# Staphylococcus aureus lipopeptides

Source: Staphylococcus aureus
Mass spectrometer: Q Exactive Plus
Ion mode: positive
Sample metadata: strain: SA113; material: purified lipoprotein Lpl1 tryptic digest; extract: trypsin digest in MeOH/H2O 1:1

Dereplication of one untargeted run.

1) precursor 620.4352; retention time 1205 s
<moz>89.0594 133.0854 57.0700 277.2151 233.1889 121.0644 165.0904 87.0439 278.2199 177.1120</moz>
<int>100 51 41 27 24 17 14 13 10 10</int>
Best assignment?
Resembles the [M+NH4]+ spectrum of Nonoxynol-9 (CCCCCCCCCc1ccc(OCCOCCOCCOCCOCCOCCOCCOCCOCCO)cc1, m/z 634.4525); the precursor differs by -CH2. Formula C32H58O10, [M+NH4]+. Most simply one CH2 fewer (demethylated form or lower homolog), position undetermined. Treat the relationship as a lead only.
Peak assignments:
  277.2151 = C18H29O2+
  233.1889 = C16H25O+
  177.1120 = C8H17O4+
  165.0904 = C10H13O2+
  133.0854 = C6H13O3+
  121.0644 = C8H9O+
  89.0594 = C4H9O2+
  87.0439 = C4H7O2+
  57.0700 = C4H9+

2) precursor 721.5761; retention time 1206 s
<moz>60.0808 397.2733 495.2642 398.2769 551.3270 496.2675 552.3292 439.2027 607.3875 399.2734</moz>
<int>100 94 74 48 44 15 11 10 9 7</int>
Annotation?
Unassigned.

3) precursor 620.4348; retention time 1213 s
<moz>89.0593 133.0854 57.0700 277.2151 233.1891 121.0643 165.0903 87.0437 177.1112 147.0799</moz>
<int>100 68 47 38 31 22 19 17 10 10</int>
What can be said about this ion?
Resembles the [M+NH4]+ spectrum of Nonoxynol-9 (CCCCCCCCCc1ccc(OCCOCCOCCOCCOCCOCCOCCOCCOCCO)cc1, m/z 634.4525); the precursor differs by -CH2. That gives C32H58O10 ([M+NH4]+). Most simply one CH2 fewer (demethylated form or lower homolog), position undetermined. Treat the relationship as a lead only.
Peak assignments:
  277.2151 = C18H29O2+
  233.1891 = C16H25O+
  177.1112 = C8H17O4+
  165.0903 = C10H13O2+
  147.0799 = C10H11O+
  133.0854 = C6H13O3+
  121.0643 = C8H9O+
  89.0593 = C4H9O2+
  87.0437 = C4H7O2+
  57.0700 = C4H9+

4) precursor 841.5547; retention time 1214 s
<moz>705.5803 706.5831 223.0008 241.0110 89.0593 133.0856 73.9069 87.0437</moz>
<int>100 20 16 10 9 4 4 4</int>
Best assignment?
No confident match or formula.

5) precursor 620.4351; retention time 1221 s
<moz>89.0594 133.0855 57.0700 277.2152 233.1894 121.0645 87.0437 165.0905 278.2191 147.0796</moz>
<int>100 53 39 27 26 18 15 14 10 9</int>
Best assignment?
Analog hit: Nonoxynol-9 | CCCCCCCCCc1ccc(OCCOCCOCCOCCOCCOCCOCCOCCOCCO)cc1 | [M+NH4]+ | delta -14.0157 | -CH2. Ion C32H62NO10+, neutral C32H58O10. Reads as one CH2 fewer (demethylated form or lower homolog). The scaffold is a hypothesis.
Peak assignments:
  277.2152 = C18H29O2+
  233.1894 = C16H25O+
  165.0905 = C10H13O2+
  147.0796 = C10H11O+
  133.0855 = C6H13O3+
  121.0645 = C8H9O+
  89.0594 = C4H9O2+
  87.0437 = C4H7O2+
  57.0700 = C4H9+

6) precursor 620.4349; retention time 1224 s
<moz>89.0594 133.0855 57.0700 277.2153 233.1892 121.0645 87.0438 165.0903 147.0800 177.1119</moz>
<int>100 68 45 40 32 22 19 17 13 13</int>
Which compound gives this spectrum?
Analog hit: Nonoxynol-9 | CCCCCCCCCc1ccc(OCCOCCOCCOCCOCCOCCOCCOCCOCCO)cc1 | [M+NH4]+ | delta -14.0157 | -CH2. That gives C32H58O10 ([M+NH4]+). Probably one CH2 fewer (demethylated form or lower homolog); the site is not known. Treat the relationship as a lead only.
Peak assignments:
  277.2153 = C18H29O2+
  233.1892 = C16H25O+
  177.1119 = C8H17O4+
  165.0903 = C10H13O2+
  147.0800 = C10H11O+
  133.0855 = C6H13O3+
  121.0645 = C8H9O+
  89.0594 = C4H9O2+
  87.0438 = C4H7O2+
  57.0700 = C4H9+

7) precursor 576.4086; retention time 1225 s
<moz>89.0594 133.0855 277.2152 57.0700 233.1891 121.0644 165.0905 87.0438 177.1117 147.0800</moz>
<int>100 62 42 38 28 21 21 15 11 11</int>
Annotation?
The ion is C30H58NO9+.
Peak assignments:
  277.2152 = C18H29O2+
  233.1891 = C16H25O+
  177.1117 = C8H17O4+
  165.0905 = C10H13O2+
  147.0800 = C10H11O+
  133.0855 = C6H13O3+
  121.0644 = C8H9O+
  89.0594 = C4H9O2+
  87.0438 = C4H7O2+
  57.0700 = C4H9+

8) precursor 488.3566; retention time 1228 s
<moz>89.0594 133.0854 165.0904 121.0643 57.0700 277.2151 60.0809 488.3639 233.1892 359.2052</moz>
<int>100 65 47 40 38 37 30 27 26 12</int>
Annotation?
The ion is C26H50NO7+. Likely class: Benzene and substituted derivatives.
Peak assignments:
  359.2052 = C18H31O7+
  233.1892 = C16H25O+
  165.0904 = C10H13O2+
  121.0643 = C8H9O+
  57.0700 = C4H9+

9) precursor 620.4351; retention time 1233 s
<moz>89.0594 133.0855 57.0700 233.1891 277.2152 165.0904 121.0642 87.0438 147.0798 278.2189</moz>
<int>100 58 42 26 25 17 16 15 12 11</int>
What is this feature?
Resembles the [M+NH4]+ spectrum of Nonoxynol-9 (CCCCCCCCCc1ccc(OCCOCCOCCOCCOCCOCCOCCOCCOCCO)cc1, m/z 634.4525); the precursor differs by -CH2. Formula C32H58O10, [M+NH4]+. Suggests one CH2 fewer (demethylated form or lower homolog). The scaffold is a hypothesis.
Peak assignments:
  277.2152 = C18H29O2+
  233.1891 = C16H25O+
  165.0904 = C10H13O2+
  147.0798 = C10H11O+
  133.0855 = C6H13O3+
  121.0642 = C8H9O+
  89.0594 = C4H9O2+
  87.0438 = C4H7O2+
  57.0700 = C4H9+

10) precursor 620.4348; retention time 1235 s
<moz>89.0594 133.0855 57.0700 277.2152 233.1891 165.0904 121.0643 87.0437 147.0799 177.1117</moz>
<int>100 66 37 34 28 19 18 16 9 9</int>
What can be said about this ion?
Level 3: related to the [M+NH4]+ ion of Nonoxynol-9, CCCCCCCCCc1ccc(OCCOCCOCCOCCOCCOCCOCCOCCOCCO)cc1, with -CH2 (-14.0157 Da). Formula C32H58O10, [M+NH4]+. Suggests one CH2 fewer (demethylated form or lower homolog). The link is tentative.
Peak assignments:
  277.2152 = C18H29O2+
  233.1891 = C16H25O+
  177.1117 = C8H17O4+
  165.0904 = C10H13O2+
  147.0799 = C10H11O+
  133.0855 = C6H13O3+
  121.0643 = C8H9O+
  89.0594 = C4H9O2+
  87.0437 = C4H7O2+
  57.0700 = C4H9+

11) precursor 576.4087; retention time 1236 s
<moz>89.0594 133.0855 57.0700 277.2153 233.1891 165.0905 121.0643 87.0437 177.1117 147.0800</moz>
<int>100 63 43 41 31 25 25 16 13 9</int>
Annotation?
The ion is C30H58NO9+. Likely class: Benzene and substituted derivatives.
Peak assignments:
  277.2153 = C18H29O2+
  233.1891 = C16H25O+
  177.1117 = C8H17O4+
  165.0905 = C10H13O2+
  147.0800 = C10H11O+
  133.0855 = C6H13O3+
  121.0643 = C8H9O+
  89.0594 = C4H9O2+
  87.0437 = C4H7O2+
  57.0700 = C4H9+

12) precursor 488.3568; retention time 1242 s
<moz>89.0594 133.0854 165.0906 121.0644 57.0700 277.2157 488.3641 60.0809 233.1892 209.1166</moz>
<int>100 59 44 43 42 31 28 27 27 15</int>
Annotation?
The ion is C26H50NO7+. Likely class: Benzene and substituted derivatives.
Peak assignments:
  233.1892 = C16H25O+
  209.1166 = C12H17O3+
  165.0906 = C10H13O2+
  121.0644 = C8H9O+
  57.0700 = C4H9+

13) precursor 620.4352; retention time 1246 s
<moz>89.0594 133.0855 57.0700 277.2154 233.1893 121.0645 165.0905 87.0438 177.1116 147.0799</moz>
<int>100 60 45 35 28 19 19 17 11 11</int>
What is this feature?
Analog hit: Nonoxynol-9 | CCCCCCCCCc1ccc(OCCOCCOCCOCCOCCOCCOCCOCCOCCO)cc1 | [M+NH4]+ | delta -14.0157 | -CH2. Formula C32H58O10, [M+NH4]+. Most simply one CH2 fewer (demethylated form or lower homolog), position undetermined. The formula is firmer than the structure.
Peak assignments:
  277.2154 = C18H29O2+
  233.1893 = C16H25O+
  177.1116 = C8H17O4+
  165.0905 = C10H13O2+
  147.0799 = C10H11O+
  133.0855 = C6H13O3+
  121.0645 = C8H9O+
  89.0594 = C4H9O2+
  87.0438 = C4H7O2+
  57.0700 = C4H9+

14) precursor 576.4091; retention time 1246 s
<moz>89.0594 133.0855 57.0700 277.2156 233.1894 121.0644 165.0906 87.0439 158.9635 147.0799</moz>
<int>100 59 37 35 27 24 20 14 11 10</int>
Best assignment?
The ion is C30H58NO9+. Likely class: Benzene and substituted derivatives.
Peak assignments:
  277.2156 = C18H29O2+
  233.1894 = C16H25O+
  165.0906 = C10H13O2+
  147.0799 = C10H11O+
  133.0855 = C6H13O3+
  121.0644 = C8H9O+
  89.0594 = C4H9O2+
  87.0439 = C4H7O2+
  57.0700 = C4H9+

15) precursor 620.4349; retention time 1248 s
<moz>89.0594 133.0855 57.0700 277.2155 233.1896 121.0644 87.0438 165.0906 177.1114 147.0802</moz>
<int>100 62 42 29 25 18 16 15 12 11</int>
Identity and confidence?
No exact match. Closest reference: Nonoxynol-9, CCCCCCCCCc1ccc(OCCOCCOCCOCCOCCOCCOCCOCCOCCO)cc1 ([M+NH4]+ 634.4525), shifted by -14.0157 (-CH2). Likely C32H58O10, observed as [M+NH4]+. Likely change: one CH2 fewer (demethylated form or lower homolog). The link is tentative.
Peak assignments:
  277.2155 = C18H29O2+
  233.1896 = C16H25O+
  177.1114 = C8H17O4+
  165.0906 = C10H13O2+
  147.0802 = C10H11O+
  133.0855 = C6H13O3+
  121.0644 = C8H9O+
  89.0594 = C4H9O2+
  87.0438 = C4H7O2+
  57.0700 = C4H9+

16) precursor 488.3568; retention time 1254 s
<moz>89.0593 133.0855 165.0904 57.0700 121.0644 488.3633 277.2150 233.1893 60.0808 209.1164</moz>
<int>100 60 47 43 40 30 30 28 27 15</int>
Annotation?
The ion is C26H50NO7+. Likely class: Benzene and substituted derivatives.
Peak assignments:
  233.1893 = C16H25O+
  209.1164 = C12H17O3+
  165.0904 = C10H13O2+
  121.0644 = C8H9O+
  57.0700 = C4H9+

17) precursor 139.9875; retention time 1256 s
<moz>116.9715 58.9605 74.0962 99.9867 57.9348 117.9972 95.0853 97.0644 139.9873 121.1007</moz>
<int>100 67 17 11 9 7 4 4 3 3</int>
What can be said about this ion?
No annotation.

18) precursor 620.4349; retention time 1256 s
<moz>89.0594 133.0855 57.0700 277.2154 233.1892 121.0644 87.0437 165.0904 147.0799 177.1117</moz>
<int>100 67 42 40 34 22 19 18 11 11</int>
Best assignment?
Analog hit: Nonoxynol-9 | CCCCCCCCCc1ccc(OCCOCCOCCOCCOCCOCCOCCOCCOCCO)cc1 | [M+NH4]+ | delta -14.0157 | -CH2. That gives C32H58O10 ([M+NH4]+). Suggests one CH2 fewer (demethylated form or lower homolog). The formula is firmer than the structure.
Peak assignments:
  277.2154 = C18H29O2+
  233.1892 = C16H25O+
  177.1117 = C8H17O4+
  165.0904 = C10H13O2+
  147.0799 = C10H11O+
  133.0855 = C6H13O3+
  121.0644 = C8H9O+
  89.0594 = C4H9O2+
  87.0437 = C4H7O2+
  57.0700 = C4H9+

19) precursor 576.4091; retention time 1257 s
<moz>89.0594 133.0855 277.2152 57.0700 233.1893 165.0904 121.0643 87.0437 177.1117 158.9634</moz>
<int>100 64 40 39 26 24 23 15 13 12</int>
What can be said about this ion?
The ion is C30H58NO9+. Likely class: Benzene and substituted derivatives.
Peak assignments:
  277.2152 = C18H29O2+
  233.1893 = C16H25O+
  177.1117 = C8H17O4+
  165.0904 = C10H13O2+
  133.0855 = C6H13O3+
  121.0643 = C8H9O+
  89.0594 = C4H9O2+
  87.0437 = C4H7O2+
  57.0700 = C4H9+

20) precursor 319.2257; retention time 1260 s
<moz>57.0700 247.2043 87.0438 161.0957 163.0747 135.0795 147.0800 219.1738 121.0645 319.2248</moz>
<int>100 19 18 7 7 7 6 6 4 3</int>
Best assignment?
The ion is C20H31O3+. Likely class: Benzene and substituted derivatives.
Peak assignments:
  319.2248 = C20H31O3+ precursor
  247.2043 = C17H27O+ (C3H4O2 lost)
  219.1738 = C15H23O+
  163.0747 = C10H11O2+
  161.0957 = C11H13O+
  147.0800 = C10H11O+
  135.0795 = C9H11O+
  87.0438 = C4H7O2+
  57.0700 = C4H9+

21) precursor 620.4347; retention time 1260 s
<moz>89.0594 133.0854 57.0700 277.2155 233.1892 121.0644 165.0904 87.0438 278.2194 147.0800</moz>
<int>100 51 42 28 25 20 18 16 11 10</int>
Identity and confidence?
Level 3: related to the [M+NH4]+ ion of Nonoxynol-9, CCCCCCCCCc1ccc(OCCOCCOCCOCCOCCOCCOCCOCCOCCO)cc1, with -CH2 (-14.0157 Da). Ion C32H62NO10+, neutral C32H58O10. Suggests one CH2 fewer (demethylated form or lower homolog). The formula is firmer than the structure.
Peak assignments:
  277.2155 = C18H29O2+
  233.1892 = C16H25O+
  165.0904 = C10H13O2+
  147.0800 = C10H11O+
  133.0854 = C6H13O3+
  121.0644 = C8H9O+
  89.0594 = C4H9O2+
  87.0438 = C4H7O2+
  57.0700 = C4H9+

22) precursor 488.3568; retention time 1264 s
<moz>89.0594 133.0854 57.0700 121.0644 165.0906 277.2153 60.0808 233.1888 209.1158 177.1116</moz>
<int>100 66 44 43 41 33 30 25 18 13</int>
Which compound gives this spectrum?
The ion is C26H50NO7+. Likely class: Benzene and substituted derivatives.
Peak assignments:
  233.1888 = C16H25O+
  209.1158 = C12H17O3+
  165.0906 = C10H13O2+
  121.0644 = C8H9O+
  57.0700 = C4H9+

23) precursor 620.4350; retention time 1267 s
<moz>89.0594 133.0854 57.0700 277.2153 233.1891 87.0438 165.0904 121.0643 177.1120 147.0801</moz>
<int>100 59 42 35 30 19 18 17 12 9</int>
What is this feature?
Level 3: related to the [M+NH4]+ ion of Nonoxynol-9, CCCCCCCCCc1ccc(OCCOCCOCCOCCOCCOCCOCCOCCOCCO)cc1, with -CH2 (-14.0157 Da). Likely C32H58O10, observed as [M+NH4]+. Reads as one CH2 fewer (demethylated form or lower homolog). The formula is firmer than the structure.
Peak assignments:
  277.2153 = C18H29O2+
  233.1891 = C16H25O+
  177.1120 = C8H17O4+
  165.0904 = C10H13O2+
  147.0801 = C10H11O+
  133.0854 = C6H13O3+
  121.0643 = C8H9O+
  89.0594 = C4H9O2+
  87.0438 = C4H7O2+
  57.0700 = C4H9+

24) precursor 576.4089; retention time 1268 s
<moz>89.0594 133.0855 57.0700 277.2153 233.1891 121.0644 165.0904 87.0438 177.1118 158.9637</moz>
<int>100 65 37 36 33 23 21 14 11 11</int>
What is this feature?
The ion is C30H58NO9+.
Peak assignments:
  277.2153 = C18H29O2+
  233.1891 = C16H25O+
  177.1118 = C8H17O4+
  165.0904 = C10H13O2+
  133.0855 = C6H13O3+
  121.0644 = C8H9O+
  89.0594 = C4H9O2+
  87.0438 = C4H7O2+
  57.0700 = C4H9+

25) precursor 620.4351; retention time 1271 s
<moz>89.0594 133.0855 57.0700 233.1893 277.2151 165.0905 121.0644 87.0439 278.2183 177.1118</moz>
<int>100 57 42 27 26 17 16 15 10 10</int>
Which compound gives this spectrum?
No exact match. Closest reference: Nonoxynol-9, CCCCCCCCCc1ccc(OCCOCCOCCOCCOCCOCCOCCOCCOCCO)cc1 ([M+NH4]+ 634.4525), shifted by -14.0157 (-CH2). Likely C32H58O10, observed as [M+NH4]+. Reads as one CH2 fewer (demethylated form or lower homolog). The link is tentative.
Peak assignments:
  277.2151 = C18H29O2+
  233.1893 = C16H25O+
  177.1118 = C8H17O4+
  165.0905 = C10H13O2+
  133.0855 = C6H13O3+
  121.0644 = C8H9O+
  89.0594 = C4H9O2+
  87.0439 = C4H7O2+
  57.0700 = C4H9+

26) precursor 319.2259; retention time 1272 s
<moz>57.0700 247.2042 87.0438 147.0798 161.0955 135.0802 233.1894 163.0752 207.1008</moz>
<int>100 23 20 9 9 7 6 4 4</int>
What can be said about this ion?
The ion is C20H31O3+. Likely class: Benzene and substituted derivatives.
Peak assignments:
  247.2042 = C17H27O+ (C3H4O2 lost)
  233.1894 = C16H25O+ (C4H6O2 lost)
  161.0955 = C11H13O+
  147.0798 = C10H11O+
  135.0802 = C9H11O+
  87.0438 = C4H7O2+
  57.0700 = C4H9+

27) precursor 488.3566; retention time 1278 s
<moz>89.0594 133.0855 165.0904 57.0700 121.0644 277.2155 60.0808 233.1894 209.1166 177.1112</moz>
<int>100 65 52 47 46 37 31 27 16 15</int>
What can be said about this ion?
The ion is C26H50NO7+. Likely class: Benzene and substituted derivatives.
Peak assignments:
  233.1894 = C16H25O+
  209.1166 = C12H17O3+
  165.0904 = C10H13O2+
  121.0644 = C8H9O+
  57.0700 = C4H9+

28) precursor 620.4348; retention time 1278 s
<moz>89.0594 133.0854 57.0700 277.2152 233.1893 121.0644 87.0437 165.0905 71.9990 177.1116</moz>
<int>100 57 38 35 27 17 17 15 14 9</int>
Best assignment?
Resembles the [M+NH4]+ spectrum of Nonoxynol-9 (CCCCCCCCCc1ccc(OCCOCCOCCOCCOCCOCCOCCOCCOCCO)cc1, m/z 634.4525); the precursor differs by -CH2. That gives C32H58O10 ([M+NH4]+). Suggests one CH2 fewer (demethylated form or lower homolog). The link is tentative.
Peak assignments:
  277.2152 = C18H29O2+
  233.1893 = C16H25O+
  177.1116 = C8H17O4+
  165.0905 = C10H13O2+
  133.0854 = C6H13O3+
  121.0644 = C8H9O+
  89.0594 = C4H9O2+
  87.0437 = C4H7O2+
  57.0700 = C4H9+

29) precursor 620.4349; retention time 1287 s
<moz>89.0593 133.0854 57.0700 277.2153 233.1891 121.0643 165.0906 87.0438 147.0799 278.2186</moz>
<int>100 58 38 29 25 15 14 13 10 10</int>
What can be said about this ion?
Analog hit: Nonoxynol-9 | CCCCCCCCCc1ccc(OCCOCCOCCOCCOCCOCCOCCOCCOCCO)cc1 | [M+NH4]+ | delta -14.0157 | -CH2. So [M+NH4]+ of C32H58O10. Suggests one CH2 fewer (demethylated form or lower homolog). The formula is firmer than the structure.
Peak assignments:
  277.2153 = C18H29O2+
  233.1891 = C16H25O+
  165.0906 = C10H13O2+
  147.0799 = C10H11O+
  133.0854 = C6H13O3+
  121.0643 = C8H9O+
  89.0593 = C4H9O2+
  87.0438 = C4H7O2+
  57.0700 = C4H9+

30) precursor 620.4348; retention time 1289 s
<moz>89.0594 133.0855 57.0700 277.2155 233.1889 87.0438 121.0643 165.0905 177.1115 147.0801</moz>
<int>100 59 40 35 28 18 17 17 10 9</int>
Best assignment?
Level 3: related to the [M+NH4]+ ion of Nonoxynol-9, CCCCCCCCCc1ccc(OCCOCCOCCOCCOCCOCCOCCOCCOCCO)cc1, with -CH2 (-14.0157 Da). Formula C32H58O10, [M+NH4]+. Probably one CH2 fewer (demethylated form or lower homolog); the site is not known. The formula is firmer than the structure.
Peak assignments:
  277.2155 = C18H29O2+
  233.1889 = C16H25O+
  177.1115 = C8H17O4+
  165.0905 = C10H13O2+
  147.0801 = C10H11O+
  133.0855 = C6H13O3+
  121.0643 = C8H9O+
  89.0594 = C4H9O2+
  87.0438 = C4H7O2+
  57.0700 = C4H9+

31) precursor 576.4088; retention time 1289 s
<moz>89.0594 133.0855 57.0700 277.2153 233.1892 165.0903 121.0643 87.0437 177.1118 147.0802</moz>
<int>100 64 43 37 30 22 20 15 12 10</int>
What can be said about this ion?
The ion is C30H58NO9+.
Peak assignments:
  277.2153 = C18H29O2+
  233.1892 = C16H25O+
  177.1118 = C8H17O4+
  165.0903 = C10H13O2+
  147.0802 = C10H11O+
  133.0855 = C6H13O3+
  121.0643 = C8H9O+
  89.0594 = C4H9O2+
  87.0437 = C4H7O2+
  57.0700 = C4H9+

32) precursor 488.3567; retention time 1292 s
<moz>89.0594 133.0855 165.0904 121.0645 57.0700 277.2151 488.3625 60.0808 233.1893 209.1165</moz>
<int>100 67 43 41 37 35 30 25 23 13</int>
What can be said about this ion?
The ion is C26H50NO7+. Likely class: Benzene and substituted derivatives.
Peak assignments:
  233.1893 = C16H25O+
  209.1165 = C12H17O3+
  165.0904 = C10H13O2+
  121.0645 = C8H9O+
  57.0700 = C4H9+

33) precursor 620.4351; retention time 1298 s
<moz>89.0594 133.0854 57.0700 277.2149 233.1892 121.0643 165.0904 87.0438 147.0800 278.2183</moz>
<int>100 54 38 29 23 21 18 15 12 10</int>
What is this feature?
Level 3: related to the [M+NH4]+ ion of Nonoxynol-9, CCCCCCCCCc1ccc(OCCOCCOCCOCCOCCOCCOCCOCCOCCO)cc1, with -CH2 (-14.0157 Da). So [M+NH4]+ of C32H58O10. Probably one CH2 fewer (demethylated form or lower homolog); the site is not known. The formula is firmer than the structure.
Peak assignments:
  277.2149 = C18H29O2+
  233.1892 = C16H25O+
  165.0904 = C10H13O2+
  147.0800 = C10H11O+
  133.0854 = C6H13O3+
  121.0643 = C8H9O+
  89.0594 = C4H9O2+
  87.0438 = C4H7O2+
  57.0700 = C4H9+

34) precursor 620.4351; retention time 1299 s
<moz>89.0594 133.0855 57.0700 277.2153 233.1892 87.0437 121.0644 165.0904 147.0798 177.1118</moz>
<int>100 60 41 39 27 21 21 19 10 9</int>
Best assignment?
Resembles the [M+NH4]+ spectrum of Nonoxynol-9 (CCCCCCCCCc1ccc(OCCOCCOCCOCCOCCOCCOCCOCCOCCO)cc1, m/z 634.4525); the precursor differs by -CH2. Ion C32H62NO10+, neutral C32H58O10. Probably one CH2 fewer (demethylated form or lower homolog); the site is not known. The formula is firmer than the structure.
Peak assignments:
  277.2153 = C18H29O2+
  233.1892 = C16H25O+
  177.1118 = C8H17O4+
  165.0904 = C10H13O2+
  147.0798 = C10H11O+
  133.0855 = C6H13O3+
  121.0644 = C8H9O+
  89.0594 = C4H9O2+
  87.0437 = C4H7O2+
  57.0700 = C4H9+

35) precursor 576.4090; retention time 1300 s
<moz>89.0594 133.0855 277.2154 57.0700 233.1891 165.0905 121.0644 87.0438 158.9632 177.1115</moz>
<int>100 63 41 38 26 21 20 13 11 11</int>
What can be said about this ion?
The ion is C30H58NO9+. Likely class: Benzene and substituted derivatives.
Peak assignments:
  277.2154 = C18H29O2+
  233.1891 = C16H25O+
  177.1115 = C8H17O4+
  165.0905 = C10H13O2+
  133.0855 = C6H13O3+
  121.0644 = C8H9O+
  89.0594 = C4H9O2+
  87.0438 = C4H7O2+
  57.0700 = C4H9+

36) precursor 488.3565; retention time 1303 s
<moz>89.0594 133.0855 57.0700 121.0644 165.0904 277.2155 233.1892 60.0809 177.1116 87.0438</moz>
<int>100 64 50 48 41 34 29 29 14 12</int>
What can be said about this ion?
The ion is C26H50NO7+. Likely class: Benzene and substituted derivatives.
Peak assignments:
  233.1892 = C16H25O+
  165.0904 = C10H13O2+
  121.0644 = C8H9O+
  87.0438 = C4H7O2+
  57.0700 = C4H9+

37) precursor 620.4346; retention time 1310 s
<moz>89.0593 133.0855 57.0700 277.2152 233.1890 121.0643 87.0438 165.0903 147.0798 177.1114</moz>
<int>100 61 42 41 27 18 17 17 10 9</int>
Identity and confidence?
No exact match. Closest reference: Nonoxynol-9, CCCCCCCCCc1ccc(OCCOCCOCCOCCOCCOCCOCCOCCOCCO)cc1 ([M+NH4]+ 634.4525), shifted by -14.0157 (-CH2). So [M+NH4]+ of C32H58O10. Reads as one CH2 fewer (demethylated form or lower homolog). The scaffold is a hypothesis.
Peak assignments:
  277.2152 = C18H29O2+
  233.1890 = C16H25O+
  177.1114 = C8H17O4+
  165.0903 = C10H13O2+
  147.0798 = C10H11O+
  133.0855 = C6H13O3+
  121.0643 = C8H9O+
  89.0593 = C4H9O2+
  87.0438 = C4H7O2+
  57.0700 = C4H9+

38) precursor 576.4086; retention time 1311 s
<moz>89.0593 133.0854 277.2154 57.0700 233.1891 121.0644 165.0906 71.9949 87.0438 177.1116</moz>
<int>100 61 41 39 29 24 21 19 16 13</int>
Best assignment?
The ion is C30H58NO9+. Likely class: Benzene and substituted derivatives.
Peak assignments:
  277.2154 = C18H29O2+
  233.1891 = C16H25O+
  177.1116 = C8H17O4+
  165.0906 = C10H13O2+
  133.0854 = C6H13O3+
  121.0644 = C8H9O+
  89.0593 = C4H9O2+
  87.0438 = C4H7O2+
  57.0700 = C4H9+
